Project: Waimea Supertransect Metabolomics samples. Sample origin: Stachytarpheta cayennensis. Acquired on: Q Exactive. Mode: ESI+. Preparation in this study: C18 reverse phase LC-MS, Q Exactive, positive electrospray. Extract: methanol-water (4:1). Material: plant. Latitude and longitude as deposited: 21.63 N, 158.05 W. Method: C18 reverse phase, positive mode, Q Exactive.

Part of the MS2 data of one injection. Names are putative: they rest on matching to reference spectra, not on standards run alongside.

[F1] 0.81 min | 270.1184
dominant (50-100%): [85.0290 [C4H5O2+ (C5H15NO6 lost)], 91.0395 [C3H7O3+ (C6H13NO5 lost)], 138.0549]
major (15-50%): [75.0447 [C3H7O2+ (C6H13NO6 lost)], 97.0287 [C5H5O2+ (C4H15NO6 lost)], 113.0235 [C5H5O3+ (C4H15NO5 lost)], 127.0391 [C6H7O3+ (C3H13NO5 lost)], 136.0617, 145.0495 [C6H9O4+ (C3H11NO4 lost)], 217.0342]
minor (4-15%): [89.0604 [C4H9O2+ (C5H11NO6 lost)], 91.0759 [C4H11O2+ (C5H9NO6 lost)], 124.0396, 137.0655]
Annotation: Composition C9H20NO8+; not identified further.

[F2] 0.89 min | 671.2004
dominant (50-100%): [671.2000 [C24H40NaO20+ (precursor)]]
major (15-50%): [307.1000 [C10H20NaO9+], 481.1530 [C17H30NaO14+ (C7H10O6 lost)]]
minor (4-15%): [164.9964, 211.8379, 223.1460, 260.2613]
Annotation: Composition C24H40NaO20+; not identified further.

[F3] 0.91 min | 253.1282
dominant (50-100%): [85.0290 [C4H5O2+ (C6H16O5 lost)]]
major (15-50%): [97.0289 [C5H5O2+ (C5H16O5 lost)], 127.0391 [C6H7O3+ (C4H14O4 lost)], 145.0496]
minor (4-15%): [99.0447 [C5H7O2+ (C5H14O5 lost)], 109.0288 [C6H5O2+ (C4H16O5 lost)], 253.1260 [C10H21O7+ (precursor)]]
trace (0-4%): [81.0341, 91.0395, 120.0809]
Annotation: C10H21O7+; most likely C10H20O7 as [M+H]+. No structure assigned.

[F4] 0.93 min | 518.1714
dominant (50-100%): [85.0290 [C4H5O2+], 141.0182 [C6H5O4+], 145.0495 [C6H9O4+]]
major (15-50%): [97.0289 [C5H5O2+], 117.0549 [C5H9O3+], 127.0392 [C6H7O3+], 159.0289 [C6H7O5+], 163.0600 [C6H11O5+]]
minor (4-15%): [91.0395 [C3H7O3+], 95.0131 [C5H3O2+], 99.0445 [C5H7O2+], 109.0289 [C6H5O2+], 321.0821 [C12H17O10+ (C6H15NO6 lost)]]
trace (0-4%): [103.0394]
Annotation: C18H32NO16+; most likely C18H28O16 as [M+NH4]+. No structure assigned. Likely class: Organooxygen compounds.

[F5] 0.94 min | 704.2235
dominant (50-100%): [85.0290 [C4H5O2+], 141.0182 [C6H5O4+], 171.0650 [C8H11O4+], 219.0499 [C8H11O7+]]
major (15-50%): [83.0498 [C5H7O+], 111.0444 [C6H7O2+], 127.0390 [C6H7O3+], 129.0549 [C6H9O3+]]
minor (4-15%): [97.0289 [C5H5O2+], 97.0653 [C6H9O+], 143.0704 [C7H11O3+], 157.0497 [C7H9O4+], 201.0399 [C8H9O6+], 287.0777]
Annotation: C26H42NO21+; most likely C26H38O21 as [M+NH4]+. No structure assigned. Likely class: Organooxygen compounds.

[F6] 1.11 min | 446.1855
dominant (50-100%): [85.0289 [C4H5O2+], 141.0183 [C6H5O4+], 145.0496 [C6H9O4+]]
major (15-50%): [97.0290 [C5H5O2+], 127.0392 [C6H7O3+], 159.0287 [C6H7O5+], 163.0599 [C6H11O5+]]
minor (4-15%): [87.0812 [C5H11O+], 91.0392 [C3H7O3+], 95.0133 [C5H3O2+], 99.0446 [C5H7O2+], 103.0394 [C4H7O3+], 109.0288 [C6H5O2+], 321.0818]
Annotation: C16H32NO13+; most likely C16H28O13 as [M+NH4]+. No structure assigned.

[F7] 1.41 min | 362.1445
dominant (50-100%): [85.0290 [C4H5O2+], 137.0599 [C8H9O2+]]
major (15-50%): [97.0290 [C5H5O2+], 127.0393 [C6H7O3+], 145.0494 [C6H9O4+], 161.0189, 165.0548 [C9H9O3+ (C6H15NO6 lost)], 182.0814 [C9H12NO3+ (C6H12O6 lost)], 362.1481 [C15H24NO9+ (precursor)]]
minor (4-15%): [91.0396 [C3H7O3+], 147.0444 [C9H7O2+], 183.0650 [C9H11O4+ (C6H13NO5 lost)], 200.0921 [C9H14NO4+ (C6H10O5 lost)], 262.9823]
Annotation: Composition C15H24NO9+; not identified further.

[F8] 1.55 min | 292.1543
dominant (50-100%): [202.1589 [C14H20N+ (C2H2O4 lost)], 292.1544 [C16H22NO4+ (precursor)]]
major (15-50%): [206.0814 [C11H12NO3+ (C5H10O lost)], 230.1537 [C15H20NO+ (CH2O3 lost)], 248.1646 [C15H22NO2+ (CO2 lost)]]
minor (4-15%): [87.0446 [C4H7O2+], 146.0968 [C10H12N+ (C6H10O4 lost)], 164.1069 [C10H14NO+ (C6H8O3 lost)], 174.0546 [C10H8NO2+ (C6H14O2 lost)]]
trace (0-4%): [145.9660, 149.9606, 161.9617, 191.9725, 200.1436]
Annotation: Composition C16H22NO4+; not identified further.

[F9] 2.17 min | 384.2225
dominant (50-100%): [81.0705 [C6H9+], 93.0704 [C7H9+], 123.1170 [C9H15+], 151.1119 [C10H15O+], 169.1223 [C10H17O2+]]
major (15-50%): [105.0705 [C8H9+], 107.0855 [C8H11+], 109.1016 [C8H13+], 111.0807 [C7H11O+], 133.1010 [C10H13+], 139.1115 [C9H15O+], 187.1328 [C10H19O3+ (C6H15NO6 lost)]]
minor (4-15%): [109.0654 [C7H9O+], 121.1014 [C9H13+]]
Annotation: C16H34NO9+; most likely C16H30O9 as [M+NH4]+. No structure assigned.

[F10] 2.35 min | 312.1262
dominant (50-100%): [312.1262 [C15H22NO4S+ (precursor)]]
major (15-50%): [115.0757 [C6H11O2+ (C9H11NO2S lost)], 191.1304 [C12H17NO+•]]
minor (4-15%): [190.1228 [C12H16NO+ (C3H6O3S lost)], 222.0949 [C12H16NOS+ (C3H6O3 lost)], 266.1210 [C14H20NO2S+ (CH2O2 lost)]]
trace (0-4%): [85.0289, 97.0651 [C6H9O+], 133.0858, 176.1067, 250.1262 [C14H20NOS+ (CH2O3 lost)], 288.9282, 309.7545, 309.7866]
Annotation: C15H22NO4S+ fits the precursor and fragments; [M+H]+ of C15H21NO4S. Structure not assigned.

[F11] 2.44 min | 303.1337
dominant (50-100%): [267.1126 [C16H15N2O2+ (2 H2O lost)], 285.1233 [C16H17N2O3+ (H2O lost)]]
major (15-50%): [206.0835 [C14H10N2+•], 239.1177 [C15H15N2O+ (CH2O2 + H2O lost)], 303.1348 [C16H19N2O4+ (precursor)]]
minor (4-15%): [196.0992, 211.1229 [C14H15N2+ (C2H4O4 lost)], 221.1069 [C15H13N2+ (CH6O4 lost)], 223.0915, 224.0953, 238.1098, 257.1280 [C15H17N2O2+ (CH2O2 lost)], 272.1154]
trace (0-4%): [254.1051]
Annotation: Composition C16H19N2O4+; not identified further.

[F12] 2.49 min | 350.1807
dominant (50-100%): [107.0859 [C8H11+], 125.0962 [C8H13O+], 135.0805 [C9H11O+], 153.0910 [C9H13O2+ (C6H15NO6 lost)], 171.1015 [C9H15O3+ (C6H13NO5 lost)]]
minor (4-15%): [79.0548 [C6H7+], 85.0290 [C4H5O2+], 91.0547 [C7H7+], 117.0701 [C9H9+], 123.0806 [C8H11O+]]
trace (0-4%): [93.0705, 105.0703, 109.0649, 111.0806]
Annotation: C15H28NO8+; most likely C15H24O8 as [M+NH4]+. No structure assigned.
Possible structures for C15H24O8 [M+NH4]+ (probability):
- CC1(O)CCC2=CCOC(OC3OC(CO)C(O)C(O)C3O)C21: 13%
- CC1=COC(OC2OC(CO)C(O)C(O)C2O)C2C(O)CCC12: 3%
- other: 84%

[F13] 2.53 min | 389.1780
dominant (50-100%): [389.1780 [C16H30NaO9+ (precursor)]]
major (15-50%): [211.1304 [C10H20NaO3+ (C6H10O6 lost)]]
minor (4-15%): [141.0523 [C5H10NaO3+], 203.0526 [C6H12NaO6+ (C10H18O3 lost)]]
trace (0-4%): [177.0550, 193.0495 [C10H9O4+ (C6H21NaO5 lost)], 195.0547, 201.0367 [C6H10NaO6+ (C10H20O3 lost)], 209.1146 [C10H18NaO3+ (C6H12O6 lost)], 301.1249, 317.1207 [C12H22NaO8+ (C4H8O lost)], 341.1573 [C15H26NaO7+ (CH4O2 lost)], 345.1527 [C14H26NaO8+ (C2H4O lost)], 371.1672]
Annotation: C16H30NaO9+; most likely C16H30O9 as [M+Na]+. No structure assigned.

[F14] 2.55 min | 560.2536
dominant (50-100%): [81.0705 [C6H9+], 85.0290 [C4H5O2+], 123.1170 [C9H15+], 141.0184 [C6H5O4+], 145.0495 [C6H9O4+], 151.1117 [C10H15O+], 169.1225 [C10H17O2+]]
major (15-50%): [93.0705 [C7H9+], 107.0859 [C8H11+], 111.0806 [C7H11O+], 127.0390 [C6H7O3+], 140.0682, 167.0700 [C9H11O3+], 187.1330 [C10H19O3+]]
Annotation: C22H42NO15+; most likely C22H38O15 as [M+NH4]+. No structure assigned.

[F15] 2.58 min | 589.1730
dominant (50-100%): [589.1732 [C23H34NaO16+ (precursor)]]
major (15-50%): [347.0944 [C12H20NaO10+]]
minor (4-15%): [215.0306, 365.1056 [C12H22NaO11+], 413.1435 [C17H26NaO10+ (C6H8O6 lost)]]
trace (0-4%): [115.8584, 233.0410, 556.5910]
Annotation: C23H34NaO16+; most likely C23H34O16 as [M+Na]+. No structure assigned.

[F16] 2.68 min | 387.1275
dominant (50-100%): [193.0495 [C10H9O4+ (C7H14O6 lost)]]
major (15-50%): [165.0546 [C9H9O3+], 207.0651 [C11H11O4+ (C6H12O6 lost)], 225.0756 [C11H13O5+ (C6H10O5 lost)]]
minor (4-15%): [109.0651, 121.0650 [C8H9O+], 127.0390, 137.0596, 147.0439 [C9H7O2+], 175.0388 [C10H7O3+]]
trace (0-4%): [85.0289, 97.0288, 179.0701 [C10H11O3+], 225.1082]
Annotation: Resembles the [M+H]+ spectrum of Dehydrologanin (COC(=O)C1=COC(OC2OC(CO)C(O)C(O)C2O)C2C(C)C(=O)CC12, m/z 389.1442); the precursor differs by -H2. Ion C17H23O10+, neutral C17H22O10. Treat the relationship as a lead only.

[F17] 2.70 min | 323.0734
dominant (50-100%): [185.0422 [C6H10NaO5+ (C7H6O3 lost)], 323.0740 [C13H16NaO8+ (precursor)]]
major (15-50%): [161.0210 [C7H6NaO3+ (C6H10O5 lost)], 203.0527 [C6H12NaO6+ (C7H4O2 lost)]]
minor (4-15%): [85.0288 [C4H5O2+], 97.0289 [C5H5O2+]]
trace (0-4%): [82.0882, 93.0320, 109.0286 [C6H5O2+], 113.0594, 127.0391, 195.0659, 263.1030, 264.1248]
Annotation: C13H16NaO8+; most likely C13H16O8 as [M+Na]+. No structure assigned.
Possible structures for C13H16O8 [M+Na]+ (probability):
- Benzoic acid + 1O, O-Hex, O=C(O)c1ccccc1OC1OC(CO)C(O)C(O)C1O: 10%
- glucosyl salicylate, O=C(OC1OC(CO)C(O)C(O)C1O)c1ccccc1O: 7%
- other: 83%

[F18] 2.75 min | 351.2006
dominant (50-100%): [85.0653 [C5H9O+], 135.1168 [C10H15+], 153.1273 [C10H17O+ (C6H14O7 lost)]]
major (15-50%): [81.0705 [C6H9+], 93.0704 [C7H9+], 95.0860 [C7H11+], 107.0858 [C8H11+], 109.1016 [C8H13+], 171.1380 [C10H19O2+ (C6H12O6 lost)]]
minor (4-15%): [79.0547 [C6H7+], 97.0653 [C6H9O+], 123.1176 [C9H15+], 141.1273 [C9H17O+], 189.1485 [C10H21O3+ (C6H10O5 lost)]]
Annotation: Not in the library, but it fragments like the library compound (CC(O)CCC1C(COC2OC(CO)C(O)C(O)C2O)CC(O)CC1(C)C) offset by -42.0470 = -C3H6. Ion C16H31O8+, neutral C16H30O8. The link is tentative.

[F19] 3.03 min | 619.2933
dominant (50-100%): [619.2930 [C27H48NaO14+ (precursor)]]
major (15-50%): [439.2306 [C21H36NaO8+ (C6H12O6 lost)], 441.2457 [C21H38NaO8+ (C6H10O6 lost)]]
trace (0-4%): [85.0290, 140.0679, 201.0374, 203.0532 [C6H12NaO6+], 209.0813 [C11H13O4+], 215.0521, 277.1773 [C15H26NaO3+], 279.1937 [C15H28NaO3+], 427.1226, 441.1844, 457.2422 [C21H38NaO9+ (C6H10O5 lost)]]
Annotation: C27H48NaO14+; most likely C27H48O14 as [M+Na]+. No structure assigned.

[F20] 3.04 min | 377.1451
dominant (50-100%): [243.0875, 377.1456 [C17H21N4O6+ (precursor)]]
major (15-50%): [191.0701, 198.1208]
minor (4-15%): [99.0447 [C5H7O2+], 169.0498, 172.0871 [C10H10N3+], 197.1176, 216.0772 [C11H10N3O2+ (C6H11NO4 lost)], 359.1335]
trace (0-4%): [81.0341 [C5H5O+], 170.0577, 177.0554, 179.1068]
Annotation: Formula C17H20N4O6, ion [M+H]+. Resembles Riboflavin (Cc1cc2nc3c(O)nc(=O)nc-3n(CC(O)C(O)C(O)CO)c2cc1C) but not peak for peak; possibly an isomer.

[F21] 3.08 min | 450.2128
dominant (50-100%): [209.0808 [C11H13O4+]]
major (15-50%): [149.0597 [C9H9O2+], 177.0546 [C10H9O3+], 181.0859 [C10H13O3+]]
minor (4-15%): [85.0289 [C4H5O2+], 91.0546 [C7H7+], 93.0339 [C6H5O+], 106.0417, 121.0650 [C8H9O+], 125.0600 [C7H9O2+], 147.0439 [C9H7O2+], 153.0910 [C9H13O2+], 235.1689 [C15H23O2+]]
trace (0-4%): [93.0702]
Annotation: C23H32NO8+; most likely C23H28O8 as [M+NH4]+. No structure assigned.

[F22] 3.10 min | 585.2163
dominant (50-100%): [409.1832 [C19H30NaO8+ (C6H8O6 lost)]]
major (15-50%): [585.2152 [C25H38NaO14+ (precursor)]]
minor (4-15%): [211.0965 [C11H15O4+], 212.0998]
trace (0-4%): [85.0290, 165.0909, 166.0944, 179.0703, 180.0738, 193.0859, 194.0895]
Annotation: Composition C25H38NaO14+; not identified further. Another ion of the same compound would help confirm this.

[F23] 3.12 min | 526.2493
dominant (50-100%): [93.0704 [C7H9+], 107.0859 [C8H11+], 135.1169 [C10H15+]]
major (15-50%): [85.0290 [C4H5O2+], 97.0289 [C5H5O2+], 127.0392 [C6H7O3+], 141.0182 [C6H5O4+], 145.0495 [C6H9O4+], 153.1273 [C10H17O+]]
minor (4-15%): [81.0704 [C6H9+], 91.0549 [C7H7+], 95.0860 [C7H11+], 121.1013 [C9H13+], 167.1063 [C10H15O2+]]
Annotation: C22H40NO13+; most likely C22H36O13 as [M+NH4]+. No structure assigned.

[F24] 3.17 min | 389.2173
dominant (50-100%): [209.1537 [C13H21O2+ (C6H12O6 lost)]]
major (15-50%): [149.0961 [C10H13O+], 191.1431 [C13H19O+ (C6H14O7 lost)]]
minor (4-15%): [85.0290 [C4H5O2+], 99.0809 [C6H11O+], 107.0859 [C8H11+], 121.1014 [C9H13+], 133.1013 [C10H13+], 151.1118 [C10H15O+], 167.1432 [C11H19O+], 169.1225 [C10H17O2+], 173.1325 [C13H17+], 209.0809 [C11H13O4+ (C8H20O4 lost)], 227.1642 [C13H23O3+ (C6H10O5 lost)]]
Annotation: C19H33O8+; most likely C19H32O8 as [M+H]+. No structure assigned. Likely class: Fatty Acyls.

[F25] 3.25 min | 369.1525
dominant (50-100%): [207.0992 [C10H16NaO3+ (C6H10O5 lost)], 369.1516 [C16H26NaO8+ (precursor)]]
major (15-50%): [213.1274 [C15H17O+ (CH9NaO7 lost)]]
minor (4-15%): [185.0419 [C6H10NaO5+ (C10H16O3 lost)], 201.0370 [C6H10NaO6+ (C10H16O2 lost)], 203.0528 [C6H12NaO6+ (C10H14O2 lost)], 211.0604 [C10H11O5+ (C6H15NaO3 lost)], 231.1376 [C15H19O2+ (CH7NaO6 lost)]]
trace (0-4%): [171.1172, 175.1486, 189.1268, 198.1043, 207.0671, 207.1390]
Annotation: C16H26NaO8+; most likely C16H26O8 as [M+Na]+. No structure assigned.

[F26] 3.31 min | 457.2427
dominant (50-100%): [457.2411 [C21H38NaO9+ (precursor)]]
major (15-50%): [203.0526 [C6H12NaO6+], 277.1772 [C15H26NaO3+ (C6H12O6 lost)]]
minor (4-15%): [199.0363, 231.0628, 279.1924]
trace (0-4%): [85.0290 [C4H5O2+], 109.0651 [C7H9O+], 191.1432 [C13H19O+], 207.1355 [C11H20NaO2+], 209.1150, 209.1534 [C13H21O2+], 249.0728, 413.1780 [C18H30NaO9+ (C3H8 lost)]]
Annotation: C21H38NaO9+; most likely C21H38O9 as [M+Na]+. No structure assigned.

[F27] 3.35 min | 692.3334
dominant (50-100%): [83.0861 [C6H11+], 157.1588 [C10H21O+], 175.1693 [C10H23O2+]]
major (15-50%): [85.0290 [C4H5O2+], 97.1016 [C7H13+], 127.0391 [C6H7O3+], 141.0182 [C6H5O4+], 145.0496 [C6H9O4+]]
minor (4-15%): [81.0705 [C6H9+], 97.0289 [C5H5O2+], 159.0288 [C6H7O5+], 163.0602 [C6H11O5+], 321.0818 [C12H17O10+], 333.1903 [C16H29O7+]]
Annotation: C28H54NO18+; most likely C28H50O18 as [M+NH4]+. No structure assigned.

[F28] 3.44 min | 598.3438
dominant (50-100%): [135.1169 [C10H15+], 203.1794 [C15H23+], 221.1899 [C15H25O+]]
major (15-50%): [81.0705 [C6H9+], 95.0860 [C7H11+], 107.0859 [C8H11+], 109.1015 [C8H13+], 119.0858 [C9H11+], 123.1170 [C9H15+], 127.1118 [C8H15O+], 133.1013 [C10H13+], 143.1067 [C8H15O2+], 147.1168 [C11H15+], 161.1325 [C12H17+]]
Annotation: C27H52NO13+; most likely C27H48O13 as [M+NH4]+. No structure assigned.

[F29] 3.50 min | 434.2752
dominant (50-100%): [81.0705 [C6H9+], 85.0654 [C5H9O+], 93.0704 [C7H9+], 95.0860 [C7H11+], 107.0859 [C8H11+], 133.1013 [C10H13+], 145.1012 [C11H13+], 159.1168 [C12H15+], 201.1638 [C15H21+], 219.1743 [C15H23O+]]
major (15-50%): [105.0703 [C8H9+], 109.1015 [C8H13+], 119.0858 [C9H11+], 121.1013 [C9H13+]]
Annotation: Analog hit: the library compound | CC(=O)CCC1=C(C)C(OC2OC(CO)C(O)C(O)C2O)C(O)CC1(C)C | [M+NH4]+ | delta +28.0313 | +C2H4. Ion C21H40NO8+, neutral C21H36O8. The formula is firmer than the structure.

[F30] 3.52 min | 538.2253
dominant (50-100%): [137.0598 [C8H9O2+], 175.0754 [C11H11O2+]]
major (15-50%): [163.0753 [C10H11O2+], 311.1275, 323.1280]
minor (4-15%): [85.0290 [C4H5O2+], 121.1013 [C9H13+], 131.0492 [C9H7O+], 161.0597 [C10H9O2+], 165.1275 [C11H17O+], 187.0755 [C12H11O2+], 251.1068 [C17H15O2+], 279.1015 [C18H15O3+], 291.1012 [C19H15O3+]]
Annotation: Composition C24H37NNaO11+; not identified further. Another ion of the same compound would help confirm this.

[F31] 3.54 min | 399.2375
dominant (50-100%): [81.0705 [C6H9+], 93.0704 [C7H9+]]
major (15-50%): [95.0860 [C7H11+], 105.0703 [C8H9+], 107.0859 [C8H11+], 109.1015 [C8H13+], 119.0859 [C9H11+], 121.1014 [C9H13+], 123.1171 [C9H15+], 133.1013 [C10H13+], 145.1012 [C11H13+], 159.1169 [C12H15+], 161.1323 [C12H17+], 201.1638 [C15H21+ (C6H14O7 lost)]]
Annotation: C21H35O7+; most likely C21H34O7 as [M+H]+. No structure assigned.

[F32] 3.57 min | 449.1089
dominant (50-100%): [287.0548 [C15H11O6+ (C6H10O5 lost)]]
minor (4-15%): [125.0614, 163.1116 [C11H15O+], 164.1151, 174.0995, 216.1099, 233.1170 [C14H17O3+], 234.1204, 269.1143]
trace (0-4%): [143.0703, 146.1044, 173.0960, 188.1151, 192.1100]
Annotation: Composition C21H21O11+; not identified further.

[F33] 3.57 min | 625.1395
dominant (50-100%): [287.0548 [C15H11O6+]]
major (15-50%): [205.0471]
minor (4-15%): [85.0290 [C4H5O2+], 141.0181 [C6H5O4+]]
trace (0-4%): [97.0290, 271.0596]
Annotation: Composition C27H29O17+; not identified further. Likely class: Flavonoids.
